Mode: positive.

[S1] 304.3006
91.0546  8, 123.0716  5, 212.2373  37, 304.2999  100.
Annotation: Ion formula C21H38N+; adduct and structure open. Retention time: 11.5 min.

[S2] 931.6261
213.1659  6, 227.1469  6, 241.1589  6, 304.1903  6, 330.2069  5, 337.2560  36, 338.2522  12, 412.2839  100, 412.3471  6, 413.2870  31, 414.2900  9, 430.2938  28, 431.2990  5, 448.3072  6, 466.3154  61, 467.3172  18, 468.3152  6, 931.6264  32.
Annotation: Ion formula C52H87N2O12+; adduct and structure open. Retention time: 5.7 min.

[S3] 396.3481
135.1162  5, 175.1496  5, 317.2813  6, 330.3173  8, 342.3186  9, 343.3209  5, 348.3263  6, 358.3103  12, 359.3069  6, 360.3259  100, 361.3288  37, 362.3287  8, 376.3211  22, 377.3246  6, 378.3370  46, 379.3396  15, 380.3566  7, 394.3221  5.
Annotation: Main product ions: 378.3370 C24H44NO2+, 360.3259 C24H42NO+, 342.3186 C24H40N+. Ion formula C24H46NO3+; adduct and structure open. Retention time: 6.9 min.

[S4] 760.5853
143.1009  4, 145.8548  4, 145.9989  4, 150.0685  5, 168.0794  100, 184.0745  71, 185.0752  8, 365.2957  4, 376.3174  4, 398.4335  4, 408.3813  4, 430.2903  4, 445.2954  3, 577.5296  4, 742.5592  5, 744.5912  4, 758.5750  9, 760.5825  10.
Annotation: Fragment formulas: 577.5296 C34H74O4P+, 168.0794 C5H15NO3P+. phosphatidylcholine; PC 34:1; C42H82NO8P; [M+H]+. Retention time: 9.6 min.

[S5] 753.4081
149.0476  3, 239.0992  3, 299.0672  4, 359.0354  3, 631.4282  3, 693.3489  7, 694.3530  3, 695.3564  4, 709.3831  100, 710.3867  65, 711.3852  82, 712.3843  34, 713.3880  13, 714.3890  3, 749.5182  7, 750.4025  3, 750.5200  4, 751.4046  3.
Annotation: Not annotated. Retention time: 11.7 min.

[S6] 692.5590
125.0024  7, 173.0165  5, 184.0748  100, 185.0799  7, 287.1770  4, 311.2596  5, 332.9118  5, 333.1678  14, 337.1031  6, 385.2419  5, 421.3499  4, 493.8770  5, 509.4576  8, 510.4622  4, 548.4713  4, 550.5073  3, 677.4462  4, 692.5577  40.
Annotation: Lipid: PC O-30:0 (C38H78NO7P, [M+H]+). Retention time: 10.0 min.

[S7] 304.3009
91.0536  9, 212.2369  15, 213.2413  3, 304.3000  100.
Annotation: Benzododecinium, CCCCCCCCCCCC[N+](C)(C)Cc1ccccc1 or a close isomer (C21H38N, [M]+). Class: Benzene and substituted derivatives. Retention time: 12.0 min.
Ranked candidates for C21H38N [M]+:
  Benzododecinium, CCCCCCCCCCCC[N+](C)(C)Cc1ccccc1 (97%)
  other (3%)

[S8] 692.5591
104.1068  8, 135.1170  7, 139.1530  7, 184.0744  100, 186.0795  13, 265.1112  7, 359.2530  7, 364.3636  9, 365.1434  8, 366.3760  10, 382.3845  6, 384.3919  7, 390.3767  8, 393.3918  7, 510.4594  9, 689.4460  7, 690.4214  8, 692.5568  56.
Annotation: Level 3: PC O-30:0 | C38H78NO7P | [M+H]+. Retention time: 9.5 min.

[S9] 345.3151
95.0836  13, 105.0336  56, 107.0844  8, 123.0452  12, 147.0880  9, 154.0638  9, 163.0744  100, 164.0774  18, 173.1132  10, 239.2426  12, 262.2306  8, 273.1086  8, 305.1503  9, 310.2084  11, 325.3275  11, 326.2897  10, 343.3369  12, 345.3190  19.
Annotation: Unknown. Retention time: 7.7 min.

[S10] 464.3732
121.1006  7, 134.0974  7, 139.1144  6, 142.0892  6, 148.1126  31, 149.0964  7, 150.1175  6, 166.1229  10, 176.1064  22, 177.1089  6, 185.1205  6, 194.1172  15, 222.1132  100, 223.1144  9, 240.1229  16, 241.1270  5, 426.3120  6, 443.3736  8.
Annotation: Main product ions: 222.1132 C12H16NO3+, 148.1126 C10H14N+. Ion formula C28H50NO4+; adduct and structure open. Retention time: 10.6 min.

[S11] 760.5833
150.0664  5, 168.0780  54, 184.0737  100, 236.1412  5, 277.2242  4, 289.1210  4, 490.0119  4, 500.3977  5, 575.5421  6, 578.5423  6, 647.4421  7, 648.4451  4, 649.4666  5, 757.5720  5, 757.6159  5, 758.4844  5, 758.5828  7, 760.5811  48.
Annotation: Fragments are those of a phosphatidylcholine. Mass fits PC 34:1, C42H82NO8P, as [M+H]+. Retention time: 10.2 min.

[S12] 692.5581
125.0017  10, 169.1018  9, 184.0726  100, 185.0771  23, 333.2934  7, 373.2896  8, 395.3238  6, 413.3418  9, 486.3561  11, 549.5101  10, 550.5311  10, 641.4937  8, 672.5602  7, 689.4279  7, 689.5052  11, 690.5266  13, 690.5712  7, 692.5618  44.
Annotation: Fragments: 486.3561 C23H53NO7P+, 184.0726 C5H15NO4P+, 169.1018 C13H13+. ether phosphatidylcholine; PC O-30:0; C38H78NO7P; [M+H]+. Only the total of carbons and double bonds is known. Retention time: 10.6 min.

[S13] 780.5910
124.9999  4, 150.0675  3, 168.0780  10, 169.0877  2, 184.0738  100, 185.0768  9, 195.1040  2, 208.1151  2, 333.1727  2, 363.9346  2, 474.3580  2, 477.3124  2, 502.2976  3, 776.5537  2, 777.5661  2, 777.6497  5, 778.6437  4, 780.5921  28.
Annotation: Ion formula C45H83NO7P+; adduct and structure open. Retention time: 10.4 min.

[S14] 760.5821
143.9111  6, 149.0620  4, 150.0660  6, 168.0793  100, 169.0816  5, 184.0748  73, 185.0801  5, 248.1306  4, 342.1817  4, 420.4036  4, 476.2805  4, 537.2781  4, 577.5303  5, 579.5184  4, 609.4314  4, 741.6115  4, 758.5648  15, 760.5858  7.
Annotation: [M+H]+ of PC 34:1, C42H82NO8P (rule-based lipid annotation). Retention time: 9.6 min.

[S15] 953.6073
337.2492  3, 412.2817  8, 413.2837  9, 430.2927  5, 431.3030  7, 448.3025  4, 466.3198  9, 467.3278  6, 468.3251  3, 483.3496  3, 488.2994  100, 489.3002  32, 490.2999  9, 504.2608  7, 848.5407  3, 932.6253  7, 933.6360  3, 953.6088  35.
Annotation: Ion formula C52H86N2NaO12+; adduct and structure open. Retention time: 5.6 min.

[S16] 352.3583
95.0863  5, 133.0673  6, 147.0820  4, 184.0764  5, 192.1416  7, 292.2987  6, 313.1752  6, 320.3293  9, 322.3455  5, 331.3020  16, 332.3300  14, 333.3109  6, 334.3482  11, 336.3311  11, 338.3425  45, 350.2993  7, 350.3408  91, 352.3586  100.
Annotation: Ion C23H46NO+; neutral C23H45NO, RDBE 2; structure open. Retention time: 8.8 min.

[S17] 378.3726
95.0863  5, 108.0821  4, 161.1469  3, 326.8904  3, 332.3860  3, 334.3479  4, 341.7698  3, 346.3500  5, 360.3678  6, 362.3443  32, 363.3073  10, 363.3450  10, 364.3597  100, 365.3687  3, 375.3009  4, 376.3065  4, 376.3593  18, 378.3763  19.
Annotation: Ion formula C25H48NO+; adduct and structure open. Another ion of the same compound would help confirm this. Retention time: 9.2 min.

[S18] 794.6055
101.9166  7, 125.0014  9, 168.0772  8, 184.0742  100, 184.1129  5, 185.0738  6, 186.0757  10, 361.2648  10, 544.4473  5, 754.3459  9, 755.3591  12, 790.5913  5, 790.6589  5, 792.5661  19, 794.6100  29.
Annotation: ether phosphatidylcholine; PC O-38:5; C46H84NO7P; [M+H]+. Retention time: 11.4 min.

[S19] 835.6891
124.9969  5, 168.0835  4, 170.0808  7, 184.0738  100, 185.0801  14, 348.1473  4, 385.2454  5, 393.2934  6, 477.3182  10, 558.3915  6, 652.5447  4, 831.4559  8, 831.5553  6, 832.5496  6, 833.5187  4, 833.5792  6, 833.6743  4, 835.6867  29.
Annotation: Ion formula C46H96N2O8P+; adduct and structure open. Retention time: 10.3 min.

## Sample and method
Source: Tunicata
MS platform: Bruker Maxis qTOF
Preparation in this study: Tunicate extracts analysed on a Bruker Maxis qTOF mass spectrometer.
This injection: method: Bruker Maxis qTOF; setting: South Africa marine collection; material: tunicate extract
Dataset: South African Tunicate Collection
Repository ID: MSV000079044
